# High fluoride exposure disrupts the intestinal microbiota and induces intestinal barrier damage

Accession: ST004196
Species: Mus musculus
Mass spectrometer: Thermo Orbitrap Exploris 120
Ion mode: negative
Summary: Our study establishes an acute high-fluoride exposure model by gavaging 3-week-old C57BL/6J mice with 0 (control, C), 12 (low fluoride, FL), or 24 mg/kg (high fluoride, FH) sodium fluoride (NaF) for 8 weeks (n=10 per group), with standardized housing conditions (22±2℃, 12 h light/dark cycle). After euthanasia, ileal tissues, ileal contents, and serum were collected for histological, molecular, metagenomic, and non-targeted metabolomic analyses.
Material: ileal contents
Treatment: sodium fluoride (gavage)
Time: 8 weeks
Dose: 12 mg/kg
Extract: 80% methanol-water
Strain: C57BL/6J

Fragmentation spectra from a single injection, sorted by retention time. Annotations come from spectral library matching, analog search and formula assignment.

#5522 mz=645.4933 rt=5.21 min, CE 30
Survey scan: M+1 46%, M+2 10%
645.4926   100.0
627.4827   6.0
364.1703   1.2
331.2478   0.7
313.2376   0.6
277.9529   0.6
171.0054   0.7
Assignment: Ion C36H69O9-, likely [M-H]- of C36H70O9; structure open.
Peak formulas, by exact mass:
- 645.4926: C36H69O9- (precursor)
- 627.4827: C36H67O8-
- 331.2478: C18H35O5-
- 313.2376: C18H33O4-
Candidates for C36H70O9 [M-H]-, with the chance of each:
- O=C(O)CCCCCCCC(O)C(O)CCCCCCCCOC(=O)CCCCCCCC(O)C(O)CCCCCCCCO, p=0.24
- O=C(O)CCCCCCCC(OC(CCCCCCCC(=O)O)C(O)CCCCCCCCO)C(O)CCCCCCCCO (in silico), p=0.03
- not listed, p=0.73

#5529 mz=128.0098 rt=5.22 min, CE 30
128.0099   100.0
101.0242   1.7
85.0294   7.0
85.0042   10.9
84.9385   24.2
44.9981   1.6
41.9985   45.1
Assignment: Composition C3H2N3O3-; not identified further.
Peak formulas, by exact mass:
- 128.0099: C3H2N3O3- (precursor)
- 85.0042: C2HN2O2-
- 41.9985: CNO-

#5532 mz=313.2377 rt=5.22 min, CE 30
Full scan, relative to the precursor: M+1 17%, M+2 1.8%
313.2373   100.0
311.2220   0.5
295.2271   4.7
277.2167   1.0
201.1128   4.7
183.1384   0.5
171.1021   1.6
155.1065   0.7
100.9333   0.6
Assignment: Composition C18H33O4-; not identified further. Likely class: Fatty Acyls.
Peak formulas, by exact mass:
- 313.2373: C18H33O4- (precursor)
- 295.2271: C18H31O3-
- 277.2167: C18H29O2-
- 201.1128: C10H17O4-
- 183.1384: C11H19O2-
- 171.1021: C9H15O3-
- 155.1065: C9H15O2-

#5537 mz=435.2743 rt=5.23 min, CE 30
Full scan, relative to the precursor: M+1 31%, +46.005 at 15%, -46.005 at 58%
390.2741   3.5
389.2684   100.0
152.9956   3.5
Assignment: Composition C25H39O6-; not identified further. Likely class: Steroids and steroid derivatives.
Peak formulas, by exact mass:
- 389.2684: C24H37O4-

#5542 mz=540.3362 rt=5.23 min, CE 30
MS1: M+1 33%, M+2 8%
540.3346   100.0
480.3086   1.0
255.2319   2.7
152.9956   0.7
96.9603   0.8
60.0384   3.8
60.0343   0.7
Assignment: Not annotated.

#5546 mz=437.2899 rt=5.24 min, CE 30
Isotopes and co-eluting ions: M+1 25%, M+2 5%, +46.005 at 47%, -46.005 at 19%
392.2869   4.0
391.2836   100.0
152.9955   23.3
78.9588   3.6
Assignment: Composition C25H41O6-; not identified further. Likely class: Steroids and steroid derivatives.
Peak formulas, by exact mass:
- 391.2836: C24H39O4-

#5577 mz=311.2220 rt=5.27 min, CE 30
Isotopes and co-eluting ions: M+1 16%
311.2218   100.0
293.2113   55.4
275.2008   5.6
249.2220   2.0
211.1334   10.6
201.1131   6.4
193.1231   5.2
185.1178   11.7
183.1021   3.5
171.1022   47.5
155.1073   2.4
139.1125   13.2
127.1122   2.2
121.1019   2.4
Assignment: Composition C18H31O4-; not identified further.
Peak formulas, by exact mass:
- 311.2218: C18H31O4- (precursor)
- 293.2113: C18H29O3-
- 275.2008: C18H27O2-
- 211.1334: C12H19O3-
- 201.1131: C10H17O4-
- 193.1231: C12H17O2-
- 185.1178: C10H17O3-
- 183.1021: C10H15O3-
- 171.1022: C9H15O3-
- 155.1073: C9H15O2-
- 139.1125: C9H15O-
- 127.1122: C8H15O-
- 121.1019: C9H13-

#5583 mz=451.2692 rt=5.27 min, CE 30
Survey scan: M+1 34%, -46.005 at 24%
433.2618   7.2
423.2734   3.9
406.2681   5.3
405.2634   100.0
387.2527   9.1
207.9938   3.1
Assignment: Composition C25H39O7-; not identified further. Likely class: Steroids and steroid derivatives.
Peak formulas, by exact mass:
- 405.2634: C24H37O5-
- 387.2527: C24H35O4-

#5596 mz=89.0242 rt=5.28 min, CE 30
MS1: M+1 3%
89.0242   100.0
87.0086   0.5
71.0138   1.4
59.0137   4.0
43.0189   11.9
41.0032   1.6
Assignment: Composition C3H5O3-; not identified further.
Peak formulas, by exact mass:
- 89.0242: C3H5O3- (precursor)
- 71.0138: C3H3O2-
- 59.0137: C2H3O2-
- 43.0189: C2H3O-
- 41.0032: C2HO-

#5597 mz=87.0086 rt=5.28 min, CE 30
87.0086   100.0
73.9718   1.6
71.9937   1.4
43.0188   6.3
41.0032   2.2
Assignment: Composition C3H3O3-; not identified further.
Peak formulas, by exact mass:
- 87.0086: C3H3O3- (precursor)
- 43.0188: C2H3O-
- 41.0032: C2HO-

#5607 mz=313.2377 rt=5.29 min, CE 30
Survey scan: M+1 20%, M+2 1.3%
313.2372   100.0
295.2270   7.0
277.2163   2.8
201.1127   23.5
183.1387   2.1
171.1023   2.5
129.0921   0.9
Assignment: Composition C18H33O4-; not identified further. Likely class: Fatty Acyls.
Peak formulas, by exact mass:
- 313.2372: C18H33O4- (precursor)
- 295.2270: C18H31O3-
- 277.2163: C18H29O2-
- 201.1127: C10H17O4-
- 183.1387: C11H19O2-
- 171.1023: C9H15O3-

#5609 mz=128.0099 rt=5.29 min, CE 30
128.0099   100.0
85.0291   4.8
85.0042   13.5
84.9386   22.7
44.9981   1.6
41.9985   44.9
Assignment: Composition C3H2N3O3-; not identified further.
Peak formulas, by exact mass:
- 128.0099: C3H2N3O3- (precursor)
- 85.0042: C2HN2O2-
- 41.9985: CNO-

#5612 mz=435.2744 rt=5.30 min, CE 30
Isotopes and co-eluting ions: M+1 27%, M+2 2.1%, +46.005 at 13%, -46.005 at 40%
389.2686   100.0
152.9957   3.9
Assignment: Composition C25H39O6-; not identified further. Likely class: Steroids and steroid derivatives.
Peak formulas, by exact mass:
- 389.2686: C24H37O4-

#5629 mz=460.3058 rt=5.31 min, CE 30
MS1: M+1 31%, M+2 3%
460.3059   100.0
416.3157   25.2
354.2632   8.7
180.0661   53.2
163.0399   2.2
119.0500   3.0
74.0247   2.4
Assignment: Ion C27H42NO5-, likely [M-H]- of C27H43NO5; structure open. Likely class: Carboxylic acids and derivatives.
Peak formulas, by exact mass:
- 460.3059: C27H42NO5- (precursor)
- 416.3157: C26H42NO3-
- 354.2632: C20H36NO4-
- 180.0661: C9H10NO3-
- 163.0399: C9H7O3-
- 119.0500: C8H7O-
- 74.0247: C2H4NO2-

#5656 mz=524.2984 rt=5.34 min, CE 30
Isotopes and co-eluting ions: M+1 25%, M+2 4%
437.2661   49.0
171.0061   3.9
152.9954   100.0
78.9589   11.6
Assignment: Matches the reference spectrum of LPS 18:0: C24H48NO9P, ion [M-H]-. Compound class: lysophosphatidylserine.
Peak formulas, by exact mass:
- 437.2661: C21H42O7P-
- 171.0061: C3H8O6P-
- 152.9954: C3H6O5P-
- 78.9589: O3P-

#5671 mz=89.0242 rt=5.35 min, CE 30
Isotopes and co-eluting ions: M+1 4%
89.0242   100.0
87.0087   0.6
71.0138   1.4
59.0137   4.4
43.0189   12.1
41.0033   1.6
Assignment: Composition C3H5O3-; not identified further. Possibly formed in the source.
Peak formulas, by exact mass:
- 89.0242: C3H5O3- (precursor)
- 71.0138: C3H3O2-
- 59.0137: C2H3O2-
- 43.0189: C2H3O-
- 41.0033: C2HO-

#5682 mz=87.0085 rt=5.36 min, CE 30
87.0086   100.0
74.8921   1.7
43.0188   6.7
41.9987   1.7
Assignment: Composition C3H3O3-; not identified further.
Peak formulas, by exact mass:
- 87.0086: C3H3O3- (precursor)
- 43.0188: C2H3O-

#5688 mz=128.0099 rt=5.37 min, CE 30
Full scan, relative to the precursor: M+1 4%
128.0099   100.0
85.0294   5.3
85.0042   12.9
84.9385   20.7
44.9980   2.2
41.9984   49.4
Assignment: Composition C3H2N3O3-; not identified further.
Peak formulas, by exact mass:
- 128.0099: C3H2N3O3- (precursor)
- 85.0042: C2HN2O2-
- 44.9980: CHO2-
- 41.9984: CNO-

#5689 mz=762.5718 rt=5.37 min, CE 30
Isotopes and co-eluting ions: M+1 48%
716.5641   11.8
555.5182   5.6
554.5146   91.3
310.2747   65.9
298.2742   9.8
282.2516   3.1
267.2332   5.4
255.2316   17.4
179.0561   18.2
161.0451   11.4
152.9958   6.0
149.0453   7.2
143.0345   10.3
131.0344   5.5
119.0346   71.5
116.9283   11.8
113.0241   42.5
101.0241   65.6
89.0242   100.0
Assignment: Composition C41H80NO11-; not identified further.
Peak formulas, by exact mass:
- 554.5146: C34H68NO4-
- 310.2747: C19H36NO2-
- 298.2742: C18H36NO2-
- 267.2332: C17H31O2-
- 255.2316: C16H31O2-
- 179.0561: C6H11O6-
- 161.0451: C6H9O5-
- 149.0453: C5H9O5-
- 143.0345: C6H7O4-
- 131.0344: C5H7O4-
- 119.0346: C4H7O4-
- 113.0241: C5H5O3-
- 101.0241: C4H5O3-
- 89.0242: C3H5O3-

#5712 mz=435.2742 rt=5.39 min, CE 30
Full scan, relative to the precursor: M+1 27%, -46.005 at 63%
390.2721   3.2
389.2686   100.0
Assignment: Composition C25H39O6-; not identified further.
Peak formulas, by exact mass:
- 389.2686: C24H37O4-

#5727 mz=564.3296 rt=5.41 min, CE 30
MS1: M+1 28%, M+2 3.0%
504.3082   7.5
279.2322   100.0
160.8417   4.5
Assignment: Fragments are those of a lysophosphatidylcholine. Mass fits LPC 18:2, C26H50NO7P, as [M+HCOO]-.
Peak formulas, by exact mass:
- 504.3082: C25H47NO7P-
- 279.2322: C18H31O2-

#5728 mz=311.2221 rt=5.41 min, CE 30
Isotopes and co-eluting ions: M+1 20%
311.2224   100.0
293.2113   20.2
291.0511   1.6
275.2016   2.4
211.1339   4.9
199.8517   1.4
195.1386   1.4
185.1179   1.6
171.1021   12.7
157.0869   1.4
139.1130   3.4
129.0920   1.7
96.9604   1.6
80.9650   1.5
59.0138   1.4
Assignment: Composition C18H31O4-; not identified further. Likely class: Fatty Acyls.
Peak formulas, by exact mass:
- 311.2224: C18H31O4- (precursor)
- 293.2113: C18H29O3-
- 275.2016: C18H27O2-
- 211.1339: C12H19O3-
- 195.1386: C12H19O2-
- 185.1179: C10H17O3-
- 171.1021: C9H15O3-
- 157.0869: C8H13O3-
- 139.1130: C9H15O-
- 129.0920: C7H13O2-
- 59.0138: C2H3O2-

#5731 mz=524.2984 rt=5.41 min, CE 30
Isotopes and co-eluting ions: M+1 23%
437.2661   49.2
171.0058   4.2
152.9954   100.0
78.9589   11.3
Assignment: Lipid LPS 18:0 (C24H48NO9P, [M-H]-), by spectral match. (lysophosphatidylserine).
Peak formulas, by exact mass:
- 437.2661: C21H42O7P-
- 171.0058: C3H8O6P-
- 152.9954: C3H6O5P-
- 78.9589: O3P-

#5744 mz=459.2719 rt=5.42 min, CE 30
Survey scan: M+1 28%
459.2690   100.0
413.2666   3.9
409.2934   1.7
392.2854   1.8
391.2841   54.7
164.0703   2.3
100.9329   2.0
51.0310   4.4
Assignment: Composition C25H40NaO6-; not identified further. This ion alone may not settle the call.
Peak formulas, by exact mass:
- 459.2690: C25H40NaO6- (precursor)
- 413.2666: C24H38NaO4-
- 391.2841: C24H39O4-

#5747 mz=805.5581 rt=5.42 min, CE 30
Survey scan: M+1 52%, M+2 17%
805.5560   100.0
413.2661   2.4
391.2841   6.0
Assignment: Composition C48H78NaO8-; not identified further. This ion alone may not settle the call.
Peak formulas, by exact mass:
- 805.5560: C48H78NaO8- (precursor)
- 413.2661: C24H38NaO4-
- 391.2841: C24H39O4-
